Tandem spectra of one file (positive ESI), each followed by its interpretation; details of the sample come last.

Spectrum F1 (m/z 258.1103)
(71.0745 4%),(86.0967 19%) (C5H12N+),(98.9841 16%) (H4O4P+),(104.1073 59%) (C5H14NO+),(105.1117 3%),(118.0859 10%),(124.0398 9%),(125.0001 100%) (C2H6O4P+),(144.1021 59%),(145.1055 4%),(166.0631 12%) (C5H13NO3P+ (C3H8O3 lost)),(184.0739 68%) (C5H15NO4P+ (C3H6O2 lost)),(185.0777 3%),(258.1117 8%) (C8H21NO6P+ (precursor))
-> Tentative: Glycero-3-phosphocholine (C8H20NO6P, [M+H]+), C[N+](C)(C)CCOP(=O)([O-])OCC(O)CO, or a close isomer. The spectrum does not separate it from LPE O-3:0 (CCCOCC(O)COP(=O)(O)OCCN). RT 0.4 min.

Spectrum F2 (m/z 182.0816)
(77.0408 8%),(91.0544 96%) (C7H7+ benzyl/tropylium),(95.0493 45%) (C6H7O+ (piece *c1ccc(O)cc1)),(96.0437 11%),(97.9701 9%),(105.0462 12%),(107.0502 25%) (C7H7O+ hydroxybenzyl),(118.0669 9%),(119.0493 100%) (C8H7O+ (CH5NO2 lost)),(123.0434 67%) (C7H7O2+ (C2H5NO lost)),(136.0754 95%) (C8H10NO+ tyrosine immonium),(137.0772 6%),(138.0558 8%),(147.0447 7%) (C9H7O2+ (H2O + NH3 lost))
-> Tyrosine, C9H11NO3, [M+H]+, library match (level 2). SMILES NC(Cc1ccc(O)cc1)C(=O)O. RT 0.5 min.

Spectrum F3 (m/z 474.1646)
(86.0962 38%) (C5H12N+),(132.1023 88%) (C6H14NO2+),(133.0320 22%) (C5H9O2S+),(150.0581 31%) (C5H12NO2S+),(162.0584 10%) (C6H12NO2S+),(163.0595 9%),(212.0735 17%),(228.0684 37%),(248.0959 14%) (C10H18NO4S+),(258.0797 21%) (C11H16NO4S+),(276.0902 100%) (C11H18NO5S+),(277.0950 14%),(294.1012 87%) (C11H20NO6S+),(456.1538 16%) (C17H30NO11S+ (H2O lost))
-> C17H32NO12S+; most likely C17H31NO12S as [M+H]+. No structure assigned. RT 0.5 min.
Possible structures for C17H31NO12S [M+H]+ (probability): CSCCC(NCC1(O)OC(CO)C(OC2OC(CO)C(O)C(O)C2O)C1O)C(=O)O 0.07 | CSCCC(NCC1(O)OCC(O)C(OC2OC(CO)C(O)C(O)C2O)C1O)C(=O)O (in silico) 0.05 | none of these 0.88

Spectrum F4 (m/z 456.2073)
(132.1013 10%) (C6H14NO2+),(136.0619 12%),(144.1019 11%) (C7H14NO2+),(145.0513 4%),(210.1124 14%) (C11H16NO3+),(212.1307 11%),(230.1386 47%) (C11H20NO4+),(231.1440 7%),(248.1498 6%) (C11H22NO5+),(258.1334 45%) (C12H20NO5+),(259.1377 6%),(276.1439 100%) (C12H22NO6+),(277.1480 14%),(438.1951 16%)
-> C18H34NO12+; most likely C18H33NO12 as [M+H]+. No structure assigned. RT 0.8 min.
Possible structures for C18H33NO12 [M+H]+ (probability): CC(C)CC(NCC1(O)OCC(O)C(OC2OC(CO)C(O)C(O)C2O)C1O)C(=O)O 0.12 | CC(C)CC(NCC1(O)OC(CO)C(OC2OC(CO)C(O)C(O)C2O)C1O)C(=O)O 0.12 | none of these 0.76

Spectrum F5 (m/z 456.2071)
(86.0978 4%),(88.0388 4%) (C3H6NO2+),(132.1026 9%) (C6H14NO2+),(144.1020 11%) (C7H14NO2+),(145.0491 4%) (C6H9O4+),(210.1121 8%) (C11H16NO3+),(212.1280 4%) (C11H18NO3+),(230.1384 38%) (C11H20NO4+),(248.1558 5%),(258.1343 26%) (C12H20NO5+),(259.1358 5%),(276.1446 100%) (C12H22NO6+),(277.1470 9%),(438.1994 10%) (C18H32NO11+ (H2O lost))
-> C18H34NO12+; most likely C18H33NO12 as [M+H]+. No structure assigned. RT 1.3 min.
Possible structures for C18H33NO12 [M+H]+ (probability): CC(C)CC(NCC1(O)OCC(O)C(OC2OC(CO)C(O)C(O)C2O)C1O)C(=O)O 0.12 | CC(C)CC(NCC1(O)OC(CO)C(OC2OC(CO)C(O)C(O)C2O)C1O)C(=O)O 0.12 | none of these 0.76

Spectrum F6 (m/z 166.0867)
(77.0390 5%) (C6H5+ phenyl),(84.9606 25%),(93.0695 7%) (C7H9+ (piece *Cc1ccccc1)),(102.9699 4%),(103.0548 81%) (C8H7+ (CH5NO2 lost)),(104.0582 11%),(105.0449 8%),(107.0481 7%),(115.9697 6%),(120.0807 100%) (C8H10N+ phenylalanine immonium),(121.0815 8%),(124.9747 13%),(133.9807 13%),(142.9846 10%)
-> Phenylalanine, NC(Cc1ccccc1)C(=O)O; C9H11NO2, [M+H]+. No standard was run. Class: Carboxylic acids and derivatives. RT 1.7 min.
Possible structures for C9H11NO2 [M+H]+ (probability): Phenylalanine, NC(Cc1ccccc1)C(=O)O 0.91 | none of these 0.09

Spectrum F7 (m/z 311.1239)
(84.0444 17%) (C4H6NO+),(91.0534 4%),(119.0492 19%) (C8H7O+),(123.0446 37%) (C7H7O2+),(130.0497 8%) (C5H8NO3+ (piece *C(=O)CCC(N)C(=O)O)),(132.0801 5%),(136.0758 100%) (C8H10NO+ tyrosine immonium),(137.0810 6%),(147.0440 18%) (C9H7O2+),(165.0550 58%) (C9H9O3+ (piece *C(Cc1ccc(O)cc1)C(=O)O)),(182.0828 11%),(202.0845 10%),(248.0902 7%),(264.1243 4%)
-> Putatively Glutamyltyrosine (C14H18N2O6, [M+H]+): NC(CCC(=O)NC(Cc1ccc(O)cc1)C(=O)O)C(=O)O Regioisomers cannot be ruled out by MS2. RT 1.8 min.

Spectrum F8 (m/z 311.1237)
(84.0447 23%) (C4H6NO+),(91.0543 6%) (C7H7+ benzyl/tropylium),(95.0495 5%) (C6H7O+ (piece *c1ccc(O)cc1)),(119.0495 25%) (C8H7O+),(123.0438 56%) (C7H7O2+),(130.0487 9%),(136.0758 100%) (C8H10NO+ tyrosine immonium),(137.0793 9%),(147.0441 28%) (C9H7O2+),(165.0551 65%) (C9H9O3+ (piece *C(Cc1ccc(O)cc1)C(=O)O)),(166.0578 4%),(182.0823 10%) (C9H12NO3+ (piece *NC(Cc1ccc(O)cc1)C(=O)O)),(202.0876 15%) (C12H12NO2+),(248.0919 7%) (C13H14NO4+ (CH5NO2 lost))
-> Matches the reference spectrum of Glutamyltyrosine. Formula C14H18N2O6, ion [M+H]+, structure NC(CCC(=O)NC(Cc1ccc(O)cc1)C(=O)O)C(=O)O. RT 1.8 min.

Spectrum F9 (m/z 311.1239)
(84.0450 23%) (C4H6NO+),(91.0543 5%) (C7H7+ benzyl/tropylium),(119.0494 23%) (C8H7O+),(123.0444 43%) (C7H7O2+),(124.0475 3%),(130.0498 9%) (C5H8NO3+ (piece *C(=O)CCC(N)C(=O)O)),(136.0759 100%) (C8H10NO+ tyrosine immonium),(137.0786 7%),(147.0440 26%) (C9H7O2+),(165.0549 58%) (C9H9O3+ (piece *C(Cc1ccc(O)cc1)C(=O)O)),(166.0573 4%),(182.0812 12%) (C9H12NO3+ (piece *NC(Cc1ccc(O)cc1)C(=O)O)),(202.0865 15%) (C12H12NO2+),(248.0908 8%)
-> C14H18N2O6, seen as [M+H]+. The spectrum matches Glutamyltyrosine, NC(CCC(=O)NC(Cc1ccc(O)cc1)C(=O)O)C(=O)O (MSI level 2). RT 2.1 min.

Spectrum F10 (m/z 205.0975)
(91.0552 6%) (C7H7+),(115.0545 17%) (C9H7+ (C2H6N2O2 lost)),(117.0591 10%),(118.0653 95%) (C8H8N+ (piece *c1c[nH]c2ccccc12)),(130.0657 19%) (C9H8N+ indolylmethyl (quinolinium)),(132.0810 30%) (C9H10N+ (piece *Cc1c[nH]c2ccccc12)),(142.0656 21%) (C10H8N+ (CH5NO2 lost)),(143.0730 45%) (C10H9N+•),(144.0807 49%) (C10H10N+ (CH3NO2 lost)),(146.0605 100%) (C9H8NO+ (C2H5NO lost)),(147.0637 9%),(159.0921 15%) (C10H11N2+ tryptophan immonium),(170.0605 20%) (C11H8NO+ (H2O + NH3 lost)),(188.0707 15%) (C11H10NO2+ (NH3 lost))
-> C11H12N2O2, seen as [M+H]+. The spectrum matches Tryptophan, NC(Cc1c[nH]c2ccccc12)C(=O)O (MSI level 2). RT 3.0 min.

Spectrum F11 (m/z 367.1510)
(130.0645 31%) (C9H8N+),(144.0813 31%) (C10H10N+),(146.0607 57%) (C9H8NO+),(156.0812 38%) (C11H10N+),(160.0775 10%),(170.0601 11%) (C11H8NO+),(172.0604 13%) (C7H10NO4+),(188.0715 100%) (C11H10NO2+),(189.0738 11%),(229.0979 33%) (C13H13N2O2+),(258.1129 12%) (C15H16NO3+),(276.1233 11%) (C15H18NO4+ (C2H5NO3 lost)),(332.1126 19%) (C17H18NO6+ (H2O + NH3 lost)),(349.1356 10%)
-> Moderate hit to 1-beta-D-Glucopyranosyl-L-tryptophan, NC(Cc1cn(C2OC(CO)C(O)C(O)C2O)c2ccccc12)C(=O)O; C17H22N2O7 as [M+H]+. The formula is firmer than the structure. RT 3.1 min.

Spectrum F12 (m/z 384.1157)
(86.0955 4%),(129.1008 4%),(136.0632 20%) (C7H8N2O+•),(148.0621 5%) (C6H6N5+),(151.0387 4%),(162.0783 16%) (C7H8N5+),(188.0577 12%) (C8H6N5O+),(192.0512 16%),(202.1056 6%),(206.0672 11%),(220.1204 7%),(234.0631 17%) (C9H8N5O3+),(252.0740 100%) (C9H10N5O4+ (piece *n1cnc2c(NC(CC(=O)O)C(=O)O)ncnc21)),(253.0756 10%)
-> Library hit: S-N6-succinyladenosine; C14H17N5O8; [M+H]+; c12ncn(C3OC(CO)C(O)C3O)c1ncnc2NC(CC(=O)O)C(=O)O. Isomers are not excluded. RT 3.2 min.

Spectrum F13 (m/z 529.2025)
(130.0661 14%) (C9H8N+),(144.0821 20%) (C10H10N+),(156.0797 24%),(188.0706 55%) (C11H10NO2+),(229.0968 100%) (C13H13N2O2+),(230.1008 14%),(258.1118 22%),(276.1239 19%) (C15H18NO4+),(313.1190 13%),(314.1047 14%),(332.1144 52%) (C17H18NO6+),(349.1400 73%) (C17H21N2O6+),(350.1481 16%) (C17H22N2O6+•),(511.1908 22%)
-> C23H33N2O12+; most likely C23H32N2O12 as [M+H]+. No structure assigned. RT 3.2 min.

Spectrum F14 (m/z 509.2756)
(112.1119 25%) (C7H14N+),(129.1020 12%) (C6H13N2O+),(129.1382 52%) (C7H17N2+),(136.0760 10%) (C8H10NO+),(265.0489 8%),(281.0817 9%) (C17H13O4+),(307.0613 17%) (C18H11O5+),(364.1186 41%) (C21H18NO5+),(365.1186 14%),(435.1871 37%),(436.1915 9%),(492.2491 15%) (C28H34N3O5+ (NH3 lost)),(493.2831 14%),(509.2775 100%) (C28H37N4O5+ (precursor))
-> C28H37N4O5+; most likely C28H36N4O5 as [M+H]+. No structure assigned. RT 3.3 min.

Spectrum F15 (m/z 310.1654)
(91.0553 1%),(119.0492 5%) (C8H7O+),(147.0446 8%) (C9H7O2+ coumaroyl acylium),(148.0491 1%),(164.0472 2%),(175.0390 25%),(176.0431 3%),(179.0714 1%) (C10H11O3+ (piece *C=Cc1cc(OC)c(O)c(OC)c1)),(207.0655 24%) (C11H11O4+ (piece *C(=O)C=Cc1cc(OC)c(O)c(OC)c1)),(208.0682 3%),(236.0687 3%),(251.0915 100%) (C13H15O5+ (piece *CCOC(=O)C=Cc1cc(OC)c(O)c(OC)c1)),(252.0947 12%),(253.0972 2%)
-> Sinapine, C16H24NO5, [M]+, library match (level 2). SMILES COc1cc(C=CC(=O)OCC[N+](C)(C)C)cc(OC)c1O. RT 3.6 min.

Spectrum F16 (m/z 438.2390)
(119.0488 8%) (C8H7O+),(147.0444 100%) (C9H7O2+),(148.0485 11%),(201.0563 7%),(203.1181 6%) (C12H15N2O+),(204.1021 61%) (C12H14NO2+),(205.1060 8%),(218.1196 4%),(221.1272 4%),(275.1751 15%) (C16H23N2O2+),(292.2020 35%) (C16H26N3O2+),(293.2052 7%),(323.0901 8%),(438.2388 9%) (C25H32N3O4+ (precursor))
-> Formula C25H31N3O4, ion [M+H]+. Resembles Dicoumaroyl Spermidine (O=C(C=Cc1ccc(O)cc1)NCCCCNCCCNC(=O)C=Cc1ccc(O)cc1) but not peak for peak; possibly an isomer. RT 4.0 min.

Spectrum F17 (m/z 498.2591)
(120.0813 4%) (C8H10N+),(145.0289 12%) (C9H5O2+),(177.0550 70%) (C10H9O3+),(178.0574 11%),(181.0505 5%) (C9H9O4+),(234.1142 23%),(235.1130 4%),(251.1359 4%),(255.0653 100%) (C15H11O4+),(305.1863 6%) (C17H25N2O3+),(322.2115 25%),(323.2191 8%),(481.2341 7%) (C27H33N2O6+ (NH3 lost)),(498.2633 11%) (C27H36N3O6+ (precursor))
-> C27H36N3O6+; most likely C27H35N3O6 as [M+H]+. No structure assigned. RT 4.2 min.
Possible structures for C27H35N3O6 [M+H]+ (probability): Di-feruloyl-spermidine, COc1cc(C=CC(=O)NCCCCNCCCNC(=O)C=Cc2ccc(O)c(OC)c2)ccc1O 0.18 | COc1cc(C=CC(=O)NCCCN(CCCCN)C(=O)C=Cc2ccc(O)c(OC)c2)ccc1O 0.12 | COc1cc(C=CC(=O)NCCCCN(CCCN)C(=O)C=Cc2ccc(O)c(OC)c2)ccc1O 0.05 | none of these 0.65

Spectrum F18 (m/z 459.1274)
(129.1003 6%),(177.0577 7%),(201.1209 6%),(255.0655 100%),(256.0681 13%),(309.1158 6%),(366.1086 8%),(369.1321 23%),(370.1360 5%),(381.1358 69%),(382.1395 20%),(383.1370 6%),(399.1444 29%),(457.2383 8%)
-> Unassigned. RT 4.2 min.

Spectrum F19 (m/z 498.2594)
(120.0823 4%),(129.0999 3%),(137.0586 3%),(145.0273 6%),(177.0549 28%) (C10H9O3+),(178.0595 3%),(181.0524 3%),(234.1138 8%) (C13H16NO3+),(254.1122 2%),(255.0206 4%),(255.0646 100%) (C13H9N3O3+•),(322.2119 11%),(481.2341 4%),(498.2589 5%) (C27H36N3O6+ (precursor))
-> C27H36N3O6+; most likely C27H35N3O6 as [M+H]+. No structure assigned. RT 4.3 min.
Possible structures for C27H35N3O6 [M+H]+ (probability): Di-feruloyl-spermidine, COc1cc(C=CC(=O)NCCCCNCCCNC(=O)C=Cc2ccc(O)c(OC)c2)ccc1O 0.18 | COc1cc(C=CC(=O)NCCCN(CCCCN)C(=O)C=Cc2ccc(O)c(OC)c2)ccc1O 0.12 | COc1cc(C=CC(=O)NCCCCN(CCCN)C(=O)C=Cc2ccc(O)c(OC)c2)ccc1O 0.05 | none of these 0.65

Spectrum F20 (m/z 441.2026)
(117.0342 4%) (C8H5O+),(145.0286 33%) (C9H5O2+),(146.0317 3%),(149.0605 4%) (C9H9O2+ (piece *C=Cc1ccc(O)c(OC)c1)),(177.0550 100%) (C10H9O3+ feruloyl acylium),(178.0581 11%),(179.0589 1%),(248.1292 2%) (C14H18NO3+ (piece *CCCCNC(=O)C=Cc1ccc(O)c(OC)c1)),(265.1547 10%) (C14H21N2O3+ (piece *NCCCCNC(=O)C=Cc1ccc(O)c(OC)c1)),(266.1562 1%)
-> [M+H]+, C24H28N2O6, COc1cc(C=CC(=O)NCCCCNC(=O)C=Cc2ccc(O)c(OC)c2)ccc1O, Diferuloyl putrescine [level 2]. RT 4.7 min.

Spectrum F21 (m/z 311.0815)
(92.0502 23%) (C6H6N+),(108.0446 36%) (C6H6NO+),(155.0707 9%) (C8H11O3+),(156.0126 34%) (C6H6NO2S+),(156.0776 100%) (C6H10N3O2+),(173.0584 11%) (C9H7N3O+•),(206.0846 16%),(207.0916 9%),(218.0257 7%),(245.1033 12%) (C12H13N4O2+ (H2O2S lost)),(263.0817 75%),(264.0838 15%),(281.0913 8%),(311.0825 21%) (C12H15N4O4S+ (precursor))
-> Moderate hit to Sulfadimethoxine, COc1cc(NS(=O)(=O)c2ccc(N)cc2)nc(OC)n1; C12H14N4O4S as [M+H]+. The formula is firmer than the structure. Alternative with the same formula: Sulfadoxine (COc1ncnc(NS(=O)(=O)c2ccc(N)cc2)c1OC). RT 4.8 min.

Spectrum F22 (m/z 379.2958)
(147.0810 45%) (C10H11O+),(151.0756 31%) (C9H11O2+),(161.0959 28%) (C11H13O+),(163.0757 44%) (C10H11O2+),(175.0760 42%) (C11H11O2+),(175.1112 30%) (C12H15O+),(185.0944 22%),(189.0918 20%) (C12H13O2+),(245.1908 51%) (C17H25O+),(273.1855 45%),(344.2581 98%) (C22H34NO2+ (H2O + NH3 lost)),(345.2618 20%),(361.2849 100%) (C22H37N2O2+ (H2O lost)),(362.2859 26%)
-> C22H39N2O3+; most likely C22H38N2O3 as [M+H]+. No structure assigned. RT 5.4 min.

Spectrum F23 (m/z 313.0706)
(81.0710 2%),(93.0707 3%),(105.0723 3%),(180.0055 100%),(181.0078 11%),(195.0285 6%) (C9H7O5+),(198.0167 17%) (C8H6O6+•),(280.0353 5%),(281.0429 3%),(298.0464 12%),(313.0712 56%) (C17H13O6+ (precursor))
-> C17H13O6+; most likely C17H12O6 as [M+H]+. No structure assigned. RT 5.4 min.
Possible structures for C17H12O6 [M+H]+ (probability): Betavulgarin, COc1c2c(cc3occ(-c4ccccc4O)c(=O)c13)OCO2 0.49 | none of these 0.51

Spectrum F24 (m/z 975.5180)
(109.0290 29%) (C6H5O2+),(127.0392 18%) (C6H7O3+),(141.0180 34%) (C6H5O4+),(145.0513 20%),(159.0299 19%) (C6H7O5+),(163.0611 44%) (C6H11O5+),(169.0497 41%) (C8H9O4+),(421.3485 33%) (C30H45O+),(439.3575 100%) (C30H47O2+),(440.3610 31%),(453.3374 26%) (C30H45O3+),(455.3505 20%),(457.3680 79%) (C30H49O3+),(458.3726 28%)
-> C48H79O20+; most likely C48H78O20 as [M+H]+. No structure assigned. RT 5.5 min.

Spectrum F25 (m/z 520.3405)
(86.0971 2%),(104.1076 21%) (C5H14NO+),(105.1111 1%),(124.9996 6%) (C2H6O4P+),(184.0738 100%) (C5H15NO4P+),(185.0763 7%),(258.1082 2%),(263.2357 1%),(337.2729 6%),(443.2649 1%),(502.3276 3%),(503.3324 2%),(520.3402 18%) (C26H51NO7P+ (precursor))
-> LPC 18:2, C26H50NO7P, [M+H]+; lysophosphatidylcholine by its class-specific fragments. RT 6.8 min.

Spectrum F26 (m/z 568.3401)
(86.0966 5%) (C5H12N+),(95.0871 1%),(104.1076 32%) (C5H14NO+),(105.1101 2%),(124.9995 10%) (C2H6O4P+),(184.0736 100%) (C5H15NO4P+),(185.0763 6%),(186.0807 1%),(199.0347 1%),(258.1101 3%),(385.2762 1%),(550.3300 4%),(551.3400 1%),(568.3403 25%) (C30H51NO7P+ (precursor))
-> Lipid: LPC 22:6 (C30H50NO7P, [M+H]+). RT 6.8 min.

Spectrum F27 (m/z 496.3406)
(86.0980 4%),(104.1077 24%) (C5H14NO+),(105.1088 2%),(125.0003 7%) (C2H6O4P+),(184.0735 100%) (C5H15NO4P+),(185.0767 7%),(195.0019 1%),(199.0374 1%),(258.1128 2%),(313.2740 4%),(314.2770 1%),(478.3290 3%),(479.3300 1%),(496.3387 15%) (C24H51NO7P+ (precursor))
-> Fragments are those of a lysophosphatidylcholine. Mass fits LPC 16:0, C24H50NO7P, as [M+H]+. Branching and the place of the chain on the backbone are not determined. RT 7.0 min.

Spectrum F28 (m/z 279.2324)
(67.0554 36%) (C5H7+),(79.0552 11%) (C6H7+),(81.0709 71%) (C6H9+),(91.0549 12%) (C7H7+),(93.0703 18%) (C7H9+),(95.0862 100%) (C7H11+),(107.0863 10%) (C8H11+),(109.1014 28%) (C8H13+),(119.0859 5%) (C9H11+),(121.1011 11%) (C9H13+),(123.1174 11%) (C9H15+),(131.0864 13%) (C10H11+),(135.1172 12%) (C10H15+),(145.1023 8%) (C11H13+)
-> The ion is C18H31O2+. Class: Fatty Acyls. RT 7.1 min.

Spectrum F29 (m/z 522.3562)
(104.1076 24%) (C5H14NO+),(124.9983 7%),(184.0739 100%) (C5H15NO4P+),(185.0772 10%),(504.3496 6%),(522.3579 9%) (C26H53NO7P+ (precursor))
-> Fragments are those of a lysophosphatidylcholine. Mass fits LPC 18:1, C26H52NO7P, as [M+H]+. Double-bond position and branching are not determined. RT 7.2 min.

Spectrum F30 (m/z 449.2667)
(95.0867 9%) (C7H11+),(109.1011 6%) (C8H13+),(113.0000 23%) (CH6O4P+),(121.1014 4%),(123.1168 4%) (C9H15+),(135.1199 4%),(161.1331 4%),(169.0256 14%) (C4H10O5P+),(187.0349 7%),(263.2391 5%),(335.2521 3%),(337.2744 100%) (C21H37O3+),(338.2772 24%),(419.1745 4%)
-> C22H42O7P+; most likely C22H41O7P as [M+H]+. No structure assigned. RT 7.4 min.
Possible structures for C22H41O7P [M+H]+ (probability): CCCCCC=CCC=CCCCCCCCC(=O)OCC(O)COP(=O)(O)OC 0.44 | CCCCCC=CCC=CCCCCCCCC(=O)OC(CO)COP(=O)(O)OC (in silico) 0.05 | none of these 0.51

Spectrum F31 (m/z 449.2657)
(81.0706 5%) (C6H9+),(95.0864 9%) (C7H11+),(109.1012 7%) (C8H13+),(113.0000 27%) (CH6O4P+),(119.0862 4%),(123.1186 5%),(133.1017 5%) (C10H13+),(135.1176 4%),(147.1169 6%) (C11H15+),(169.0266 10%) (C4H10O5P+),(187.0352 5%),(263.2387 6%) (C18H31O+),(337.2738 100%) (C21H37O3+),(338.2772 22%)
-> C22H42O7P+; most likely C22H41O7P as [M+H]+. No structure assigned. RT 7.4 min.
Possible structures for C22H41O7P [M+H]+ (probability): CCCCCC=CCC=CCCCCCCCC(=O)OCC(O)COP(=O)(O)OC 0.44 | CCCCCC=CCC=CCCCCCCCC(=O)OC(CO)COP(=O)(O)OC (in silico) 0.05 | none of these 0.51

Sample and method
Species: Mus musculus
Mass spectrometer: maXis
Preparation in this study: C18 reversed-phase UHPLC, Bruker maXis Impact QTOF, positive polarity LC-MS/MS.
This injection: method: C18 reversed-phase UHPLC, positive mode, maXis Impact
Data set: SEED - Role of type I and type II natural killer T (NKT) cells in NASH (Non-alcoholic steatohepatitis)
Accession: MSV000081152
